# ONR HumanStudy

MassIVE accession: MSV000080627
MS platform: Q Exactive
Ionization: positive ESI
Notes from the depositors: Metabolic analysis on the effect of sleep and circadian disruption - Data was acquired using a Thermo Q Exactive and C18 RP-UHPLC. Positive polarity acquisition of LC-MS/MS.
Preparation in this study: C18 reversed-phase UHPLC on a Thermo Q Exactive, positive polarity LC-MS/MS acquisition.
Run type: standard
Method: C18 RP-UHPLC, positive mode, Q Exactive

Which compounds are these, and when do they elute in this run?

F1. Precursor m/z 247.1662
strong (>30%): 124.0870 [C6H10N3+]
medium (5-30%): 125.0916 224.9591 230.1425
weak (<5%): 57.0705 83.0604 84.9604 148.0883 172.9721 201.9447 206.9501
F2. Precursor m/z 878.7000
strong (>30%): 184.0733 [C5H15NO4P+]
medium (5-30%): 86.0964 [C5H12N+] 104.1069 [C5H14NO+] 185.0768 305.9794
weak (<5%): 60.0811 124.9998
F3. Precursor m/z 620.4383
strong (>30%): 57.0703 [C4H9+] 89.0596 [C4H9O2+] 133.0859 [C6H13O3+] 277.2155 [C18H29O2+]
medium (5-30%): 87.0440 [C4H7O2+] 104.1075 121.0648 [C8H9O+] 131.0717 147.0823 165.0932 177.1146 [C11H15NO+•] 184.0761 [C12H10NO+] 233.1894 [C16H25O+] 278.2233 [C18H30O2+•] 603.4163
weak (<5%): 90.0635 135.0808 149.0971 175.0984 191.1082 234.1936 255.1611 262.2545 277.1709 321.2471 447.3549 539.4855 604.4237
F4. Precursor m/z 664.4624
strong (>30%): 57.0703 [C4H9+] 89.0596 [C4H9O2+] 133.0859 [C6H13O3+] 277.2152 [C18H29O2+]
medium (5-30%): 87.0440 [C4H7O2+] 121.0648 [C8H9O+] 131.0721 147.0804 [C10H11O+] 165.0913 [C10H13O2+] 177.1127 [C8H17O4+] 184.0731 233.1897 278.2231 321.2467 447.3547
weak (<5%): 134.0902 149.0976 191.1089 221.1406 234.1958 259.2084
F5. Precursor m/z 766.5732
strong (>30%): 184.0733 [C5H15NO4P+]
medium (5-30%): 86.0964 [C5H12N+] 146.9817
weak (<5%): 124.9999 [C2H6O4P+] 184.0501 185.0774
F6. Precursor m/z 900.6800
strong (>30%): 86.0964 [C5H12N+] 146.9817 [C2H5NaO4P+] 184.0734
medium (5-30%): 55.0550 [C4H7+] 57.0704 [C4H9+] 62.0224 67.0547 [C5H7+] 69.0704 [C5H9+] 71.0862 [C5H11+] 79.9266 81.0704 [C6H9+] 83.0862 [C6H11+] 85.1022 95.0867 97.1017 [C7H13+] 111.1180 222.7523 315.0858 320.9071 846.8391
weak (<5%): 51.0445
F7. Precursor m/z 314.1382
strong (>30%): 268.0963 [C16H14NO3+ loss of C2H6O] 286.1066 [C16H16NO4+ loss of C2H4]
medium (5-30%): 269.0999 287.1140
weak (<5%): 73.0291 120.0918 131.9436 187.2095 212.1086 218.9720
F8. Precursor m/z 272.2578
strong (>30%): 254.2473 [C16H32NO+ loss of H2O] 272.2577 [C16H34NO2+ (precursor)]
medium (5-30%): 86.0601 [C4H8NO+] 88.0756 [C4H10NO+] 100.0756 [C5H10NO+] 106.0861 [C4H12NO2+] 255.2505 256.2632
weak (<5%): 57.0703 [C4H9+] 70.0653 [C4H8N+] 102.0907 118.0855 195.1379

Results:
F1 (247.1662): Composition C12H19N6+; not identified further. Estimated probability 0.94. RT = 248 s
F2 (878.7000): [M+H]+ of PC O-44:5, C52H96NO7P (rule-based lipid annotation). Sum composition; the individual chains are not resolved. RT = 326 s
F3 (620.4383): Composition C32H62NO10+; not identified further. RT = 313 s
F4 (664.4624): Level 3: related to the [M+NH4]+ ion of Nonoxynol-9, CCCCCCCCCc1ccc(OCCOCCOCCOCCOCCOCCOCCOCCOCCO)cc1, with +CH2O (+30.0106 Da). Formula C34H62O11, [M+NH4]+. The formula is firmer than the structure. RT = 312 s
F5 (766.5732): Composition C44H81NO7P+; not identified further. Likely class: Glycerophospholipids. Estimated probability 0.99. RT = 390 s
F6 (900.6800): [M+Na]+ of PC O-44:5, C52H96NO7P. This ion alone may not settle the call. Estimated probability 0.91. RT = 347 s
F7 (314.1382): Composition C18H20NO4+; not identified further. Likely class: Coumarins and derivatives. RT = 419 s
F8 (272.2578): Likely formula C16H33NO2 ([M+H]+, ion C16H34NO2+). RT = 253 s.
Ranked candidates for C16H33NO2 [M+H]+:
  CCCCCCCCCCCCN1CCOC(O)C1 (in silico) 11%
  something else 89%
